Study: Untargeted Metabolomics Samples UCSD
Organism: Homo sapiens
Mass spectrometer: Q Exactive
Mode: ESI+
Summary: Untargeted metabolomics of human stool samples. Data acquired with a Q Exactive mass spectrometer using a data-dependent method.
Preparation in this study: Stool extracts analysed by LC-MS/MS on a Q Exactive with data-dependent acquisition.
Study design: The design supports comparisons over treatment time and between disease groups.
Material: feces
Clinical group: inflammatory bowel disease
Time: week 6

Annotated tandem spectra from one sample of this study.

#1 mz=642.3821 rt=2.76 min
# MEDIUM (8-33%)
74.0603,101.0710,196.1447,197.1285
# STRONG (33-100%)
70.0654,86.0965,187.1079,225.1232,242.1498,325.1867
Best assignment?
Ion C29H52N7O9+, likely [M+H]+ of C29H51N7O9; structure open. Likely class: Carboxylic acids and derivatives. Estimated probability 0.98.

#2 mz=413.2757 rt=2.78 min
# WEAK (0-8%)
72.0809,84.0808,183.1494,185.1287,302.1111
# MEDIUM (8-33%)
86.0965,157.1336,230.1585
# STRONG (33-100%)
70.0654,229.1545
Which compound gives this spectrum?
Ion C20H37N4O5+, likely [M+H]+ of C20H36N4O5; structure open. Likely class: Polypeptides. Estimated probability 0.97.

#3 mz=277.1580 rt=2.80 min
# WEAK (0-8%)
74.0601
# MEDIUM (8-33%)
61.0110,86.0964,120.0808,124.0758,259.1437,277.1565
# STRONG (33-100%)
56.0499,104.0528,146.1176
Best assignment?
Ion C12H25N2O3S+, likely [M+H]+ of C12H24N2O3S; structure open. Likely class: Carboxylic acids and derivatives. Estimated probability 0.95.
Ranked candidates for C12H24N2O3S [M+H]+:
- COC(=O)C(CC(C)C)NC(=O)C(N)CCSC (in silico) 18%
- none of these 82%

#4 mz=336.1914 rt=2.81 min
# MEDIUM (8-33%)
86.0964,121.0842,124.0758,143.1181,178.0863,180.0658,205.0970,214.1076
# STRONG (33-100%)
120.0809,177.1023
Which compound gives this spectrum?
Ion C17H26N3O4+, likely [M+H]+ of C17H25N3O4; structure open. Estimated probability 0.97.
Ranked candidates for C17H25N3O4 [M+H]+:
- Gly-Phe-Ile, CCC(C)C(NC(=O)C(Cc1ccccc1)NC(=O)CN)C(=O)O 14%
- Gly-Phe-Leu, CC(C)CC(NC(=O)C(Cc1ccccc1)NC(=O)CN)C(=O)O 13%
- Phe-Gly-Leu, CC(C)CC(NC(=O)CNC(=O)C(N)Cc1ccccc1)C(=O)O 4%
- Phe-Gly-Ile, CCC(C)C(NC(=O)CNC(=O)C(N)Cc1ccccc1)C(=O)O 3%
- none of these 66%

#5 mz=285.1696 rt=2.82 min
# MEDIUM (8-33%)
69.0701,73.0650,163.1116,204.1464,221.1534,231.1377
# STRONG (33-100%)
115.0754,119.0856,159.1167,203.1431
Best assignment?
Composition C15H25O5+; not identified further. Estimated probability 0.99.

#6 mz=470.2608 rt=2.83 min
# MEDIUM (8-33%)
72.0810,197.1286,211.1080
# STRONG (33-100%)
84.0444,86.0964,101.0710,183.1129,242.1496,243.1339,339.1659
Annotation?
Ion C21H36N5O7+, likely [M+H]+ of C21H35N5O7; structure open. Likely class: Polypeptides. Estimated probability 0.96.

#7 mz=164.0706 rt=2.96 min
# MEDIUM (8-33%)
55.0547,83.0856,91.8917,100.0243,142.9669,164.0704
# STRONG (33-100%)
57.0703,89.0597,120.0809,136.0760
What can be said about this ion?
Composition C9H10NO2+; not identified further. Estimated probability 0.95.

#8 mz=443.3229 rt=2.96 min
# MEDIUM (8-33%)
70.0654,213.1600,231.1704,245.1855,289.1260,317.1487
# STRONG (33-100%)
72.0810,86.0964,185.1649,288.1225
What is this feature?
Ion C22H43N4O5+, likely [M+H]+ of C22H42N4O5; structure open. Likely class: Polypeptides. Estimated probability 0.92.

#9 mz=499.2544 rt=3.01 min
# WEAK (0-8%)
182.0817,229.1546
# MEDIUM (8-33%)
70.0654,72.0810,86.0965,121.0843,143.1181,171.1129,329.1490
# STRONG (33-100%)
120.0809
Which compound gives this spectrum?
Ion C26H35N4O6+, likely [M+H]+ of C26H34N4O6; structure open. Likely class: Polypeptides. Estimated probability 0.99.
Ranked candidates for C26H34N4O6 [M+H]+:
- CC(C)CC(NC(=O)CN)C(=O)NC(Cc1ccccc1)C(=O)NC(Cc1ccc(O)cc1)C(=O)O (in silico) 6%
- CCC(C)C(NC(=O)CN)C(=O)NC(Cc1ccccc1)C(=O)NC(Cc1ccc(O)cc1)C(=O)O (in silico) 4%
- none of these 90%

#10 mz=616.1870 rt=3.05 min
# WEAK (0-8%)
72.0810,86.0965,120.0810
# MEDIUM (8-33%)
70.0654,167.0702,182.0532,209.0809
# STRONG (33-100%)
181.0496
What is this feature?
Ion C26H34NO16+, likely [M+NH4]+ of C26H30O16; structure open. Estimated probability 0.91.

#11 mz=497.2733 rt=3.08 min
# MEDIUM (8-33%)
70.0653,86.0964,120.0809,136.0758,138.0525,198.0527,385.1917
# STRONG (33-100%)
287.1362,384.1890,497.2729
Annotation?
Ion C25H38N4NaO5+, likely [M+Na]+ of C25H38N4O5; structure open. Likely class: Polypeptides. Estimated probability 0.97.
Ranked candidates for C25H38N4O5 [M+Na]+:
- CCC(C)C(NC(=O)C1CCCN1C(=O)C(Cc1ccccc1)NC(=O)C(N)C(C)C)C(=O)O (in silico) 7%
- CC(C)CC(NC(=O)C1CCCN1C(=O)C(Cc1ccccc1)NC(=O)C(N)C(C)C)C(=O)O (in silico) 6%
- none of these 87%

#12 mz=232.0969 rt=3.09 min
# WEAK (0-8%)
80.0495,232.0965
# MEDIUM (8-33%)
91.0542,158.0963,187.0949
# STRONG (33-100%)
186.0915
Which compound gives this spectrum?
Ion C13H14NO3+, likely [M+H]+ of C13H13NO3; structure open. Estimated probability 0.89.

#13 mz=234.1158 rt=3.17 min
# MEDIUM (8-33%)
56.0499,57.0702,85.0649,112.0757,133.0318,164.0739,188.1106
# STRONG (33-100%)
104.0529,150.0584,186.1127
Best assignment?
Ion C10H20NO3S+, likely [M+H]+ of C10H19NO3S; structure open. Likely class: Carboxylic acids and derivatives. Estimated probability 0.97.

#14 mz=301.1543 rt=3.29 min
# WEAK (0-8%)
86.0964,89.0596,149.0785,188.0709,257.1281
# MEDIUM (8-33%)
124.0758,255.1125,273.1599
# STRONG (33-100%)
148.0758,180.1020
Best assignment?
Composition C17H21N2O3+; not identified further. Estimated probability 0.97.

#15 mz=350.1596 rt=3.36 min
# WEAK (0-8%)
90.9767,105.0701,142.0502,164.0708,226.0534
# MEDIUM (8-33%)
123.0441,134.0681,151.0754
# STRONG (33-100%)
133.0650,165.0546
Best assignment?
Ion C18H24NO6+, likely [M+NH4]+ of C18H20O6; structure open. Estimated probability 0.98.

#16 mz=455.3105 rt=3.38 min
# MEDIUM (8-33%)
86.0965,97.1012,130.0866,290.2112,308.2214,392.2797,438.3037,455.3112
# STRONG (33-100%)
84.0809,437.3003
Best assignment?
Ion C24H43N2O6+, likely [M+H]+ of C24H42N2O6; structure open. Estimated probability 0.70.

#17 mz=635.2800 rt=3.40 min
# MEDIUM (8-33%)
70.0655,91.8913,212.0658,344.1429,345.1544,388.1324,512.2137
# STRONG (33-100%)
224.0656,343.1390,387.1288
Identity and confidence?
Unknown.

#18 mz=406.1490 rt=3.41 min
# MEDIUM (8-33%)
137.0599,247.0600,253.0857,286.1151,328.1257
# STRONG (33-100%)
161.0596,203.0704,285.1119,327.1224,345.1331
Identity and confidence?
Ion C20H24NO8+, likely [M+NH4]+ of C20H20O8; structure open. Estimated probability 0.97.
Ranked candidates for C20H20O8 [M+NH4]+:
- COc1cc(C2Oc3c(OC)cc(CCC(=O)O)cc3C2C(=O)O)ccc1O (in silico) 12%
- COc1cc(C2OC(O)C3C(c4ccc(O)c(OC)c4)OC(=O)C23)ccc1O 4%
- COc1cc(C2c3cc(O)c(OC)cc3C(CC(=O)O)C2C(=O)O)ccc1O 4%
- none of these 80%

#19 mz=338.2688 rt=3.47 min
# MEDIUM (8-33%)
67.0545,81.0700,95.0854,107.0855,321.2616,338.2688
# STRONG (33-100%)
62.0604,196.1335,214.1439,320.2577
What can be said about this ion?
Composition C20H36NO3+; not identified further. Estimated probability 1.00.

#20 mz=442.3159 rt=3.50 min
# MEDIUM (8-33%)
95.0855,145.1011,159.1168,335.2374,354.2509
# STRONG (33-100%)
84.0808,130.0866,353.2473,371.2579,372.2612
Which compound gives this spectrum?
Composition C24H44NO6+; not identified further. Likely class: Steroids and steroid derivatives. Estimated probability 1.00.
